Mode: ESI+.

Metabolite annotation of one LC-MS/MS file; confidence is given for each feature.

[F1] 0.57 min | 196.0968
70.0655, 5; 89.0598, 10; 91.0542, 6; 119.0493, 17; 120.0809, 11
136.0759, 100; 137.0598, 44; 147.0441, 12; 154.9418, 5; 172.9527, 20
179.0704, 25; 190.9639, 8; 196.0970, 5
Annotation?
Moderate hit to Tyrosine methyl ester, COC(=O)C(N)Cc1ccc(O)cc1; C10H13NO3 as [M+H]+. The formula is firmer than the structure. Belongs to Carboxylic acids and derivatives.
Annotated peaks: 196.0970: precursor | 179.0704: C10H11O3+ (loss of NH3) | 147.0441: C9H7O2+ (loss of CH7NO) | 137.0598: C8H9O2+ (loss of C2H5NO) | 136.0759: C8H10NO+ (loss of C2H4O2) | 119.0493: C8H7O+ (loss of C2H7NO2) | 91.0542: C7H7+

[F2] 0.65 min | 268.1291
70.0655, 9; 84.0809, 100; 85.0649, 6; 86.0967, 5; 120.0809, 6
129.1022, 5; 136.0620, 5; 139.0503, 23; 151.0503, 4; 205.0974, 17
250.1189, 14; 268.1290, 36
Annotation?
Ion C12H18N3O4+, likely [M+H]+ of C12H17N3O4; structure open. Class: Carboxylic acids and derivatives.
Candidates for C12H17N3O4 [M+H]+, with the chance of each: 18% NCCCCC(NC(=O)c1ccc[nH]c1=O)C(=O)O (in silico) | 4% NCCCCC(NC(=O)c1ncccc1O)C(=O)O (in silico) | 78% something else
Annotated peaks: 268.1290: precursor | 250.1189: C12H16N3O3+ (loss of H2O) | 205.0974: C11H13N2O2+ (loss of CH5NO2) | 151.0503: C7H7N2O2+ | 139.0503: C6H7N2O2+ | 129.1022: C6H13N2O+ | 120.0809: C8H10N+ | 86.0967: C5H12N+ | 85.0649: C5H9O+ | 84.0809: C5H10N+ | 70.0655: C4H8N+

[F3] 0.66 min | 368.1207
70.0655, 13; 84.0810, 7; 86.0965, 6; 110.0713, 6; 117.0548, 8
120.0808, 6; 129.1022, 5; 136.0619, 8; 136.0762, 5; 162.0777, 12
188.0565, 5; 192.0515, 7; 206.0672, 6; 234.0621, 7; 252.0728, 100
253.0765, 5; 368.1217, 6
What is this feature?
Ion C14H18N5O7+, likely [M+H]+ of C14H17N5O7; structure open. Class: Purine nucleosides.
Candidates for C14H17N5O7 [M+H]+, with the chance of each: 22% O=C(O)CC(Nc1ncnc2c1ncn2C1CC(O)C(CO)O1)C(=O)O (in silico) | 78% something else
Annotated peaks: 368.1217: precursor | 252.0728: C9H10N5O4+ | 206.0672: C8H8N5O2+ | 192.0515: C7H6N5O2+ | 188.0565: C8H6N5O+ | 162.0777: C7H8N5+ | 136.0762: C8H10NO+ | 136.0619: C5H6N5+ | 129.1022: C6H13N2O+ | 120.0808: C8H10N+ | 117.0548: C5H9O3+ | 110.0713: C5H8N3+ | 86.0965: C5H12N+ | 84.0810: C5H10N+ | 70.0655: C4H8N+

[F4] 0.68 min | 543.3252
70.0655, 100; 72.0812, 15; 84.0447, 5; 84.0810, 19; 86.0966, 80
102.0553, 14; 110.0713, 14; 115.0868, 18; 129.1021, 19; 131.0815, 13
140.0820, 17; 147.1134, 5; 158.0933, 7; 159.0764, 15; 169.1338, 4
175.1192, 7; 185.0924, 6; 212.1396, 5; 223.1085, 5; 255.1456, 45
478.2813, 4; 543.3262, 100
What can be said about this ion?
Ion C23H43N8O7+, likely [M+H]+ of C23H42N8O7; structure open. Class: Polypeptides.
Annotated peaks: 543.3262: precursor | 255.1456: C11H19N4O3+ | 223.1085: C11H15N2O3+ | 212.1396: C10H18N3O2+ | 185.0924: C8H13N2O3+ | 175.1192: C6H15N4O2+ | 169.1338: C9H17N2O+ | 159.0764: C6H11N2O3+ | 158.0933: C6H12N3O2+ | 147.1134: C6H15N2O2+ | 140.0820: C6H10N3O+ | 131.0815: C5H11N2O2+ | 129.1021: C6H13N2O+ | 115.0868: C5H11N2O+ | 110.0713: C5H8N3+ | 102.0553: C4H8NO2+ | 86.0966: C5H12N+ | 84.0810: C5H10N+ | 84.0447: C4H6NO+ | 72.0812: C4H10N+ | 70.0655: C4H8N+

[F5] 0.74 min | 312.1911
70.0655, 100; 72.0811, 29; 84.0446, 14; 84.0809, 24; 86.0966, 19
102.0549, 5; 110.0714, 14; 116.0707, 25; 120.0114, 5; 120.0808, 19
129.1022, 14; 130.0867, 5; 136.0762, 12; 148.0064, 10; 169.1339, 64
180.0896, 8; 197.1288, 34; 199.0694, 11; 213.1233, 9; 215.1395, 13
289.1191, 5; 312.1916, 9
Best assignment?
Ion C15H26N3O4+, likely [M+H]+ of C15H25N3O4; structure open.
Candidates for C15H25N3O4 [M+H]+, with the chance of each: 30% Pro-Val-Pro, CC(C)C(NC(=O)C1CCCN1)C(=O)N1CCCC1C(=O)O | 12% Val-pro-pro, CC(C)C(N)C(=O)N1CCCC1C(=O)N1CCCC1C(=O)O | 58% something else
Annotated peaks: 312.1916: precursor | 215.1395: C10H19N2O3+ (loss of C5H7NO) | 213.1233: C10H17N2O3+ (loss of C5H9NO) | 197.1288: C10H17N2O2+ | 169.1339: C9H17N2O+ | 136.0762: C8H10NO+ | 130.0867: C6H12NO2+ | 129.1022: C6H13N2O+ | 120.0808: C8H10N+ | 116.0707: C5H10NO2+ | 110.0714: C5H8N3+ | 102.0549: C4H8NO2+ | 86.0966: C5H12N+ | 84.0809: C5H10N+ | 84.0446: C4H6NO+ | 72.0811: C4H10N+ | 70.0655: C4H8N+

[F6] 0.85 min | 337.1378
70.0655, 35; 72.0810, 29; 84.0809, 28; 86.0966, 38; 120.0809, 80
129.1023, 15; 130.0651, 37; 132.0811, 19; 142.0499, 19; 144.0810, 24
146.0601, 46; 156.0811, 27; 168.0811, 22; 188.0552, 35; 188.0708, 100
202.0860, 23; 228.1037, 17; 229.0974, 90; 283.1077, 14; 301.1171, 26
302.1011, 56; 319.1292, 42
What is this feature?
Ion C16H21N2O6+, likely [M+H]+ of C16H20N2O6; structure open.
Annotated peaks: 319.1292: C16H19N2O5+ (loss of H2O) | 302.1011: C16H16NO5+ (loss of H2O + NH3) | 301.1171: C16H17N2O4+ (loss of 2 H2O) | 283.1077: C16H15N2O3+ (loss of 3 H2O) | 229.0974: C13H13N2O2+ | 202.0860: C12H12NO2+ | 188.0708: C11H10NO2+ | 188.0552: C7H10NO5+ | 168.0811: C12H10N+ | 156.0811: C11H10N+ | 146.0601: C9H8NO+ | 144.0810: C10H10N+ | 142.0499: C6H8NO3+ | 132.0811: C9H10N+ | 130.0651: C9H8N+ | 129.1023: C6H13N2O+ | 120.0809: C8H10N+ | 86.0966: C5H12N+ | 84.0809: C5H10N+ | 72.0810: C4H10N+ | 70.0655: C4H8N+

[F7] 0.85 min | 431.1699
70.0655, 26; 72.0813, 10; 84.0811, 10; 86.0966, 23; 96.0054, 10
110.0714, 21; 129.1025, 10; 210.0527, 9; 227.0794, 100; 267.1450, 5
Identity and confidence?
Ion formula C22H24N4NaO4+; adduct and structure open.
Annotated peaks: 267.1450: C12H19N4O3+ | 227.0794: C11H12N2NaO2+ | 210.0527: C11H9NNaO2+ | 129.1025: C6H13N2O+ | 110.0714: C5H8N3+ | 96.0054: C2H3NNaO2+ | 86.0966: C5H12N+ | 84.0811: C5H10N+ | 72.0813: C4H10N+ | 70.0655: C4H8N+

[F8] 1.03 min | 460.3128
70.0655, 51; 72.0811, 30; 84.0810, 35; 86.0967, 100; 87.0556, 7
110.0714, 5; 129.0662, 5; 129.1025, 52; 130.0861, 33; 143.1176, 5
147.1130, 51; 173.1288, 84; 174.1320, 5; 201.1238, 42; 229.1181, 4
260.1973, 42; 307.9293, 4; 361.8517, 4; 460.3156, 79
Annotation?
Ion C21H42N5O6+, likely [M+H]+ of C21H41N5O6; structure open. Class: Polypeptides.
Annotated peaks: 460.3156: precursor | 260.1973: C12H26N3O3+ | 229.1181: C10H17N2O4+ | 201.1238: C9H17N2O3+ | 173.1288: C8H17N2O2+ | 147.1130: C6H15N2O2+ | 143.1176: C7H15N2O+ | 130.0861: C6H12NO2+ | 129.1025: C6H13N2O+ | 129.0662: C5H9N2O2+ | 110.0714: C5H8N3+ | 87.0556: C3H7N2O+ | 86.0967: C5H12N+ | 84.0810: C5H10N+ | 72.0811: C4H10N+ | 70.0655: C4H8N+

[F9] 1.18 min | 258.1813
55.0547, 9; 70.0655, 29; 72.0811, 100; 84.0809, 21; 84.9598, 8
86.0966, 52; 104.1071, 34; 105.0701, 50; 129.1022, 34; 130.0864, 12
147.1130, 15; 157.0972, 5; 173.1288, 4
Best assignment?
Ion formula C12H24N3O3+; adduct and structure open. Another ion of the same compound would help confirm this.
Annotated peaks: 173.1288: C8H17N2O2+ (loss of C4H7NO) | 157.0972: C7H13N2O2+ | 147.1130: C6H15N2O2+ | 130.0864: C6H12NO2+ | 129.1022: C6H13N2O+ | 105.0701: C8H9+ | 104.1071: C5H14NO+ | 86.0966: C5H12N+ | 84.0809: C5H10N+ | 72.0811: C4H10N+ | 70.0655: C4H8N+ | 55.0547: C4H7+

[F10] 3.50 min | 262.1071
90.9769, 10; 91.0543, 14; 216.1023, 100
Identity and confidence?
Ion C14H16NO4+, likely [M+H]+ of C14H15NO4; structure open.
Annotated peaks: 216.1023: C13H14NO2+ (loss of CH2O2) | 91.0543: C7H7+

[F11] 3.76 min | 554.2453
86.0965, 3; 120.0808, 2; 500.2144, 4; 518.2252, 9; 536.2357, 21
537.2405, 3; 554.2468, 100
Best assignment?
Level 4: C23H39NO14 | [M+H]+.
Annotated peaks: 554.2468: precursor | 536.2357: C23H38NO13+ (loss of H2O) | 518.2252: C23H36NO12+ (loss of 2 H2O) | 500.2144: C23H34NO11+ (loss of 3 H2O) | 120.0808: C8H10N+ | 86.0965: C5H12N+

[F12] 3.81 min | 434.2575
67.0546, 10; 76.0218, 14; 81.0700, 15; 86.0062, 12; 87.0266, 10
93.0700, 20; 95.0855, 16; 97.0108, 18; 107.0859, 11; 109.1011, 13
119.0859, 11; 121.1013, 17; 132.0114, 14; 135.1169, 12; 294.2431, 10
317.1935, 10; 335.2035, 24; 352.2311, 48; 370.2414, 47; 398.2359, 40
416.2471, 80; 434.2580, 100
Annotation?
Ion C21H40NO6S+, likely [M+H]+ of C21H39NO6S; structure open.
Annotated peaks: 434.2580: precursor | 416.2471: C21H38NO5S+ (loss of H2O) | 398.2359: C21H36NO4S+ (loss of 2 H2O) | 370.2414: C20H36NO3S+ (loss of CH2O2 + H2O) | 352.2311: C20H34NO2S+ (loss of CH6O4) | 335.2035: C20H31O2S+ (loss of CH9NO4) | 317.1935: C20H29OS+ | 294.2431: C18H32NO2+ | 135.1169: C10H15+ | 132.0114: C4H6NO2S+ | 121.1013: C9H13+ | 119.0859: C9H11+ | 109.1011: C8H13+ | 107.0859: C8H11+ | 97.0108: C5H5S+ | 95.0855: C7H11+ | 93.0700: C7H9+ | 87.0266: C4H7S+ | 86.0062: C3H4NS+ | 81.0700: C6H9+ | 76.0218: C2H6NS+ | 67.0546: C5H7+

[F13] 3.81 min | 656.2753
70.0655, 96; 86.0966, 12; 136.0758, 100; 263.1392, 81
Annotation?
Ion formula C32H42N5O8S+; adduct and structure open. Class: Carboxylic acids and derivatives.
Annotated peaks: 263.1392: C14H19N2O3+ | 136.0758: C8H10NO+ | 86.0966: C5H12N+ | 70.0655: C4H8N+

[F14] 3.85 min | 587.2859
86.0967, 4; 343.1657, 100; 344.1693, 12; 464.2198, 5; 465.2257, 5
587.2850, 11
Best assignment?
Ion C33H39N4O6+, likely [M+H]+ of C33H38N4O6; structure open. Class: Tetrapyrroles and derivatives.
Candidates for C33H38N4O6 [M+H]+, with the chance of each: 13% C=CC1=C(C)C(Cc2[nH]c(C=C3N=C(CC4NC(=O)C(C)=C4C=C)C(C)=C3CCC(=O)O)c(CCC(=O)O)c2C)NC1=O (in silico) | 87% something else
Annotated peaks: 587.2850: precursor | 343.1657: C19H23N2O4+ | 86.0967: C5H12N+

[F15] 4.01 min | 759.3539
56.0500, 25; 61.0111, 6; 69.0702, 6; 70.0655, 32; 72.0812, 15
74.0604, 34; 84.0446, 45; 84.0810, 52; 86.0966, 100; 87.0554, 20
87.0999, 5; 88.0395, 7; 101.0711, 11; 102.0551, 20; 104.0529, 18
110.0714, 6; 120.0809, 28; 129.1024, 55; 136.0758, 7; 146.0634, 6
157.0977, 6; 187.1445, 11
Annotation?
The ion is best explained as C27H59N4O18S+.
Annotated peaks: 187.1445: C9H19N2O2+ | 157.0977: C7H13N2O2+ | 146.0634: C6H12NOS+ | 136.0758: C8H10NO+ | 129.1024: C6H13N2O+ | 120.0809: C8H10N+ | 110.0714: C5H8N3+ | 104.0529: C4H10NS+ | 102.0551: C4H8NO2+ | 101.0711: C4H9N2O+ | 88.0395: C3H6NO2+ | 87.0554: C3H7N2O+ | 86.0966: C5H12N+ | 84.0810: C5H10N+ | 84.0446: C4H6NO+ | 74.0604: C3H8NO+ | 72.0812: C4H10N+ | 70.0655: C4H8N+ | 69.0702: C5H9+ | 61.0111: C2H5S+ | 56.0500: C3H6N+

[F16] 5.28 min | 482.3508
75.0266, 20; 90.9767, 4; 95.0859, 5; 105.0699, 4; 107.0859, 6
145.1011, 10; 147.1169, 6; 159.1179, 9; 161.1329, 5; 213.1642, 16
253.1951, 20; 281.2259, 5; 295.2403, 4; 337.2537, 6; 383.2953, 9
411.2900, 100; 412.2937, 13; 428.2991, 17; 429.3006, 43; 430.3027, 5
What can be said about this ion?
Ion C27H48NO6+, likely [M+NH4]+ of C27H44O6; structure open. Class: Steroids and steroid derivatives.
Annotated peaks: 429.3006: C27H41O4+ (loss of 2 H2O + NH3) | 428.2991: C23H42NO6+ (loss of C4H6) | 411.2900: C27H39O3+ (loss of H9NO3) | 383.2953: C26H39O2+ (loss of CH9NO4) | 337.2537: C24H33O+ | 253.1951: C19H25+ | 213.1642: C16H21+ | 161.1329: C12H17+ | 159.1179: C12H15+ | 147.1169: C11H15+ | 145.1011: C11H13+ | 107.0859: C8H11+ | 105.0699: C8H9+ | 95.0859: C7H11+

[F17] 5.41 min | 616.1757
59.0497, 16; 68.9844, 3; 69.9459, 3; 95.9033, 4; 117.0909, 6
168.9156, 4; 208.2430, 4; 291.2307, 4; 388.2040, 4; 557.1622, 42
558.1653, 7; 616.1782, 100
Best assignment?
Unassigned.

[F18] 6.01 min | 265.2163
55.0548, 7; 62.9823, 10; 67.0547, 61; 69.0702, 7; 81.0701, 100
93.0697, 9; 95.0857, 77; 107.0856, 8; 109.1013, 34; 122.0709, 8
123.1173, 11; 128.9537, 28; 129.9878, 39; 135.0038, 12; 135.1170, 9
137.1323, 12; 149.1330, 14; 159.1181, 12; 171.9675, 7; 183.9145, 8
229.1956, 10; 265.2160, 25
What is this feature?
Ion formula C17H29O2+; adduct and structure open. Class: Fatty Acyls.
Annotated peaks: 265.2160: precursor | 229.1956: C17H25+ (loss of 2 H2O) | 149.1330: C11H17+ | 137.1323: C10H17+ | 135.1170: C10H15+ | 123.1173: C9H15+ | 109.1013: C8H13+ | 107.0856: C8H11+ | 95.0857: C7H11+ | 93.0697: C7H9+ | 81.0701: C6H9+ | 69.0702: C5H9+ | 67.0547: C5H7+ | 55.0548: C4H7+

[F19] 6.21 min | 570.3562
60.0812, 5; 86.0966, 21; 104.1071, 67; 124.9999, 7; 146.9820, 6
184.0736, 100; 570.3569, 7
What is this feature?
Ion formula C30H53NO7P+; adduct and structure open. Class: Glycerophospholipids.
Annotated peaks: 570.3569: precursor | 184.0736: C5H15NO4P+ | 124.9999: C2H6O4P+ | 104.1071: C5H14NO+ | 86.0966: C5H12N+ | 60.0812: C3H10N+

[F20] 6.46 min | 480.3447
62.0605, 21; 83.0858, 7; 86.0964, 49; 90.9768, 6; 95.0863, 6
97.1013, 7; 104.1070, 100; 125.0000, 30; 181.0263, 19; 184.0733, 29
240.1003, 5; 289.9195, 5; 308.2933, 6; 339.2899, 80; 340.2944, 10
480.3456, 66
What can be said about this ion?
C24H50NO6P, [M+H]+: LPC O-16:1 or an isomer (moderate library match). Class: ether lysophosphatidylcholine.
Annotated peaks: 480.3456: precursor | 339.2899: C21H39O3+ | 240.1003: C8H19NO5P+ | 184.0733: C5H15NO4P+ | 181.0263: C5H10O5P+ | 125.0000: C2H6O4P+ | 104.1070: C5H14NO+ | 97.1013: C7H13+ | 95.0863: C7H11+ | 86.0964: C5H12N+ | 83.0858: C6H11+

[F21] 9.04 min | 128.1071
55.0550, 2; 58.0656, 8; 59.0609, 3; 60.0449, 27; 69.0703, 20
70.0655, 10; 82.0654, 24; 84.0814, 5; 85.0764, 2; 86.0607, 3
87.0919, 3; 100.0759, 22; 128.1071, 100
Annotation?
Ion formula C7H14NO+; adduct and structure open.
Candidates for C7H13NO [M+H]+, with the chance of each: 11% N-cyclopentylacetamide, CC(=O)NC1CCCC1 | 4% 2,4,4-trimethyl-5,6-dihydro-1,3-oxazine, CC1=NC(C)(C)CCO1 | 85% something else
Annotated peaks: 128.1071: precursor | 100.0759: C5H10NO+ (loss of C2H4) | 86.0607: C4H8NO+ (loss of C3H6) | 84.0814: C5H10N+ (loss of C2H4O) | 82.0654: C5H8N+ (loss of C2H6O) | 70.0655: C4H8N+ (loss of C3H6O) | 69.0703: C5H9+ (loss of C2H5NO) | 60.0449: C2H6NO+ (loss of C5H8) | 58.0656: C3H8N+ (loss of C4H6O) | 55.0550: C4H7+ (loss of C3H7NO)
